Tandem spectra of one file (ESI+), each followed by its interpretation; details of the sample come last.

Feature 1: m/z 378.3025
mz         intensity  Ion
378.3003   2422       C23H40NO3+ (precursor)
360.2896   923        C23H38NO2+ loss of H2O
337.2051   718
168.1021   7144       C9H14NO2+
151.0756   380
150.0915   608        C9H12NO+
133.0650   2168       C9H9O+
107.0496   10000      C7H7O+
-> The ion is C23H40NO3+. Likely class: Benzene and substituted derivatives. (p = 1.00). Eluted at 9.5 min.

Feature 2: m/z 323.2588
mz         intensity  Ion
291.1934   7031
193.1224   5464       C12H17O2+
125.0600   6460
123.1172   5815       C9H15+
121.1016   5625       C9H13+
109.1017   6821       C8H13+
107.0861   6631       C8H11+
95.0861    9653       C7H11+
83.0862    7183       C6H11+
81.0705    10000      C6H9+
-> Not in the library, but it fragments like FA 20:3 offset by +15.9949 = +O. That gives C20H34O3 ([M+H]+). The scaffold is a hypothesis. Eluted at 9.5 min.

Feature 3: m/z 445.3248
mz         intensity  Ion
427.3164   2937       C23H43N2O5+ loss of H2O
409.3066   1687       C23H41N2O4+ loss of 2 H2O
340.2849   2949       C20H38NO3+
312.2899   2551       C19H38NO2+
294.2794   1973       C19H36NO+
163.0715   857        C5H11N2O4+
149.0963   1946       C10H13O+
145.0610   10000      C5H9N2O3+
116.0346   1824       C4H6NO3+
106.0504   4604       C3H8NO3+
-> Ion C23H45N2O6+, likely [M+H]+ of C23H44N2O6; structure open. Likely class: Carboxylic acids and derivatives. (p = 0.99). Eluted at 9.5 min.
Possible structures for C23H44N2O6 [M+H]+ (probability): 0.21 CCCCCCCCCCCCCCCC(O)CC(=O)NCC(=O)NC(CO)C(=O)O (in silico); 0.79 none of these

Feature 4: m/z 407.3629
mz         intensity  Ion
407.3643   10000      C25H47N2O2+ (precursor)
389.3547   160        C25H45N2O+ loss of H2O
353.2476   189
321.3268   1113       C21H41N2+ loss of C4H6O2
151.0760   139        C9H11O2+
137.0601   254        C8H9O2+
123.0445   215        C7H7O2+
109.1019   222        C8H13+
95.0863    299        C7H11+
81.0706    227        C6H9+
-> Formula only (level 4): C25H46N2O2, [M+H]+. Eluted at 9.6 min.

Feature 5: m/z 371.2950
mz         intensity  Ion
371.2959   10000      C25H39O2+ (precursor)
215.1796   1936       C16H23+
161.1326   1973       C12H17+
147.1170   1777       C11H15+
135.1170   2264       C10H15+
121.1015   2068       C9H13+
109.1016   1967       C8H13+
107.0860   1896       C8H11+
95.0861    2480       C7H11+
81.0706    2363       C6H9+
-> The ion is C25H39O2+. Likely class: Steroids and steroid derivatives. (p = 1.00). Eluted at 9.6 min.

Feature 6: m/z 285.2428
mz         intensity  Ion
285.2418   6030       C17H33O3+ (precursor)
231.2109   4297       C17H27+ loss of 3 H2O
127.1121   10000
111.1173   3071       C8H15+
109.1017   7715       C8H13+
107.0860   3296       C8H11+
97.1018    6074       C7H13+
95.0861    6108       C7H11+
83.0862    5200       C6H11+
81.0706    5762       C6H9+
-> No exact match. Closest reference: 16-hydroxypalmitic acid, O=C(O)CCCCCCCCCCCCCCCO ([M+H]+ 273.2424), shifted by +12.0000 (+C). Formula C17H32O3, [M+H]+. The scaffold is a hypothesis. Eluted at 9.7 min.

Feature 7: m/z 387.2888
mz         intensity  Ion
369.2790   8857       C25H37O2+ loss of H2O
355.2635   10000      C24H35O2+ loss of CH4O
337.2529   9478       C24H33O+ loss of CH6O2
319.2424   2576       C24H31+ loss of CH8O3
227.1794   2137       C17H23+
213.1640   2983       C16H21+
159.1171   2074       C12H15+
121.1016   2054       C9H13+
107.0861   2081       C8H11+
95.0862    1871       C7H11+
-> The ion is C25H39O3+. Likely class: Steroids and steroid derivatives. (p = 1.00). Eluted at 9.7 min.

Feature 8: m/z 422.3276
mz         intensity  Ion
387.2897   10000      C25H39O3+ loss of H2O + NH3
369.2792   7847       C25H37O2+ loss of 2 H2O + NH3
355.2635   9805       C24H35O2+ loss of CH9NO2
337.2529   6704       C24H33O+ loss of CH11NO3
319.2421   1569       C24H31+
241.1952   618
227.1794   1116       C17H23+
213.1639   1263       C16H21+
159.1170   742        C12H15+
147.1170   667        C11H15+
-> The ion is C25H44NO4+. Likely class: Steroids and steroid derivatives. (p = 1.00). Eluted at 9.7 min.

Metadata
Species: Mus musculus
Mass spectrometer: Q Exactive
Preparation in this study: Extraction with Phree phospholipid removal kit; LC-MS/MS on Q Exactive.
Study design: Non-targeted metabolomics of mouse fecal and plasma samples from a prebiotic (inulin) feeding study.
Material: feces
Extract: Phree phospholipid removal kit
Treatment: inulin prebiotic
Title: Plasma and Fecal Samples
Accession: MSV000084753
